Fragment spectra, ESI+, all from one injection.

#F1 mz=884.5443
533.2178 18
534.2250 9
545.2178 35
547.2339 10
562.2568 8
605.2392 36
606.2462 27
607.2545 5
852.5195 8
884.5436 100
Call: No annotation. Elutes at 7.5 min.

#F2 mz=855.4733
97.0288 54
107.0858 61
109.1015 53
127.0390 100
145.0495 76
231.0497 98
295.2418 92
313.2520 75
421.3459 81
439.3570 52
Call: The ion is C44H71O16+. Elutes at 7.6 min.
Fragment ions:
  97.0288 C5H5O2+
  107.0858 C8H11+
  109.1015 C8H13+
  231.0497 C9H11O7+
  295.2418 C22H31+
  313.2520 C22H33O+
  421.3459 C30H45O+
  439.3570 C30H47O2+

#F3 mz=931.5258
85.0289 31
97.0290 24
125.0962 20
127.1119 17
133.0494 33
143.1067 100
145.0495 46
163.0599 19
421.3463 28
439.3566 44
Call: Ion C47H79O18+, likely [M+H]+ of C47H78O18; structure open. Elutes at 7.3 min.
Fragment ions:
  85.0289 C4H5O2+
  97.0290 C5H5O2+
  125.0962 C8H13O+
  127.1119 C8H15O+
  133.0494 C5H9O4+
  143.1067 C8H15O2+
  163.0599 C6H11O5+
  421.3463 C30H45O+
  439.3566 C30H47O2+

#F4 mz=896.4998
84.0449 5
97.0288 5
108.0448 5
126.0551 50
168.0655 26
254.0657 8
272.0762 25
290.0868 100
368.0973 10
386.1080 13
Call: The ion is C46H74NO16+. Elutes at 7.1 min.
Fragment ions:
  84.0449 C4H6NO+
  97.0288 C5H5O2+
  108.0448 C6H6NO+
  126.0551 C6H8NO2+
  168.0655 C8H10NO3+
  254.0657 C11H12NO6+
  272.0762 C11H14NO7+
  290.0868 C11H16NO8+
  368.0973 C16H18NO9+
  386.1080 C16H20NO10+

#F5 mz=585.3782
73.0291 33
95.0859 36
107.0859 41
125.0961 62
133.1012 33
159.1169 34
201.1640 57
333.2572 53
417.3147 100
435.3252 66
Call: The ion is C35H53O7+. Elutes at 7.3 min.
Fragment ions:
  73.0291 C3H5O2+
  95.0859 C7H11+
  107.0859 C8H11+
  125.0961 C8H13O+
  333.2572 C25H33+
  417.3147 C30H41O+
  435.3252 C30H43O2+

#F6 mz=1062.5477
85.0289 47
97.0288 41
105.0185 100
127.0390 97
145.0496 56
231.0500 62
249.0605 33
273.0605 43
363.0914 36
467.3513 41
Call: Ion C51H84NO22+, likely [M+NH4]+ of C51H80O22; structure open. Elutes at 7.1 min.
Fragment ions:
  85.0289 C4H5O2+
  97.0288 C5H5O2+
  105.0185 C3H5O4+
  231.0500 C9H11O7+
  249.0605 C9H13O8+
  273.0605 C11H13O8+
  363.0914 C14H19O11+
  467.3513 C31H47O3+

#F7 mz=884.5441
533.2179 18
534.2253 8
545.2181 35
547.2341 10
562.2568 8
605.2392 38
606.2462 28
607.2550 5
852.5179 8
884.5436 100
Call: Not annotated. Elutes at 7.5 min.

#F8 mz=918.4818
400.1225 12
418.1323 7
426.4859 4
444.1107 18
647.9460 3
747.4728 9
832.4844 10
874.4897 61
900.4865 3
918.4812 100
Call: The ion is C46H73NNaO16+. This ion alone may not settle the call. Elutes at 7.1 min.
Fragment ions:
  418.1323 C15H25NNaO11+
  444.1107 C16H23NNaO12+
  874.4897 C45H73NNaO14+
  918.4812 C46H73NNaO16+ (precursor)

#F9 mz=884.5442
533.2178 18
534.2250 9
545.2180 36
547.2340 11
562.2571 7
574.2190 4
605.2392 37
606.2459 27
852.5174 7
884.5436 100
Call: Unassigned. Elutes at 7.5 min.

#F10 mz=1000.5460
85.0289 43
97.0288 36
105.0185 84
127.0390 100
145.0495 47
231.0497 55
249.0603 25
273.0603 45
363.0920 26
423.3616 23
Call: Ion C50H82NO19+, likely [M+NH4]+ of C50H78O19; structure open. Class: Prenol lipids. Elutes at 7.2 min.
Fragment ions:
  85.0289 C4H5O2+
  97.0288 C5H5O2+
  105.0185 C3H5O4+
  231.0497 C9H11O7+
  249.0603 C9H13O8+
  273.0603 C11H13O8+
  363.0920 C14H19O11+
  423.3616 C30H47O+

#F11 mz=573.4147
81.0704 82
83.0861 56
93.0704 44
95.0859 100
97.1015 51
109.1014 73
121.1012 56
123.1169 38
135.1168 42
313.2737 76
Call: The ion is C35H57O6+. This ion alone may not settle the call. Elutes at 7.1 min.
Fragment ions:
  81.0704 C6H9+
  83.0861 C6H11+
  93.0704 C7H9+
  95.0859 C7H11+
  97.1015 C7H13+
  109.1014 C8H13+
  123.1169 C9H15+
  313.2737 C19H37O3+

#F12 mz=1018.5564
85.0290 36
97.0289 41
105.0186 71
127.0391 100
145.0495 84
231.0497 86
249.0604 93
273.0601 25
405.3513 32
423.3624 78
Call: Ion C50H84NO20+, likely [M+NH4]+ of C50H80O20; structure open. Class: Prenol lipids. Elutes at 7.3 min.
Fragment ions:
  85.0290 C4H5O2+
  97.0289 C5H5O2+
  105.0186 C3H5O4+
  231.0497 C9H11O7+
  249.0604 C9H13O8+
  273.0601 C11H13O8+
  405.3513 C30H45+
  423.3624 C30H47O+

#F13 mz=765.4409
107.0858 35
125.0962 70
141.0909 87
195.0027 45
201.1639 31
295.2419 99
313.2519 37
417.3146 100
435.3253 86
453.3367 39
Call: The ion is C41H65O13+. Elutes at 7.3 min.
Fragment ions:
  107.0858 C8H11+
  125.0962 C8H13O+
  141.0909 C8H13O2+
  295.2419 C22H31+
  313.2519 C22H33O+
  417.3146 C30H41O+
  435.3253 C30H43O2+
  453.3367 C30H45O3+

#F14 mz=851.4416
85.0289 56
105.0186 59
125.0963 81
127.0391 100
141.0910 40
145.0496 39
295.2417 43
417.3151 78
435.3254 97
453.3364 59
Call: The ion is C44H67O16+. Elutes at 7.4 min.
Fragment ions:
  85.0289 C4H5O2+
  105.0186 C3H5O4+
  125.0963 C8H13O+
  141.0910 C8H13O2+
  295.2417 C22H31+
  417.3151 C30H41O+
  435.3254 C30H43O2+
  453.3364 C30H45O3+

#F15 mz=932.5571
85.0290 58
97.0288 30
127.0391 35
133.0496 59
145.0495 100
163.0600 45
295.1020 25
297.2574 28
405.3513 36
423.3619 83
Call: Ion C47H82NO17+, likely [M+NH4]+ of C47H78O17; structure open. Class: Prenol lipids. Elutes at 7.1 min.
Fragment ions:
  85.0290 C4H5O2+
  97.0288 C5H5O2+
  133.0496 C5H9O4+
  163.0600 C6H11O5+
  295.1020 C11H19O9+
  297.2574 C22H33+
  405.3513 C30H45+
  423.3619 C30H47O+

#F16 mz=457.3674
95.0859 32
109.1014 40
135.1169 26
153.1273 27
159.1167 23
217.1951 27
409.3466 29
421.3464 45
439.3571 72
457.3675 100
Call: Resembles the [M+H-2H2O]+ spectrum of Protopanaxatriol (CC(C)=CCCC(C)(O)C1CCC2(C)C1C(O)CC1C3(C)CCC(O)C(C)(C)C3C(O)CC12C, m/z 441.3727); the precursor differs by +O. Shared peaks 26, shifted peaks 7. Ion formula C30H49O3+. Treat the relationship as a lead only. Elutes at 7.2 min.
Fragment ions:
  95.0859 C7H11+
  109.1014 C8H13+
  153.1273 C10H17O+
  217.1951 C16H25+
  421.3464 C30H45O+
  439.3571 C30H47O2+
  457.3675 C30H49O3+ (precursor)

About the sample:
Sample origin: Thalictrum dioicum
MS platform: Orbitrap Fusion
Setting: botanical garden, adult live plants
Material: leaf
Data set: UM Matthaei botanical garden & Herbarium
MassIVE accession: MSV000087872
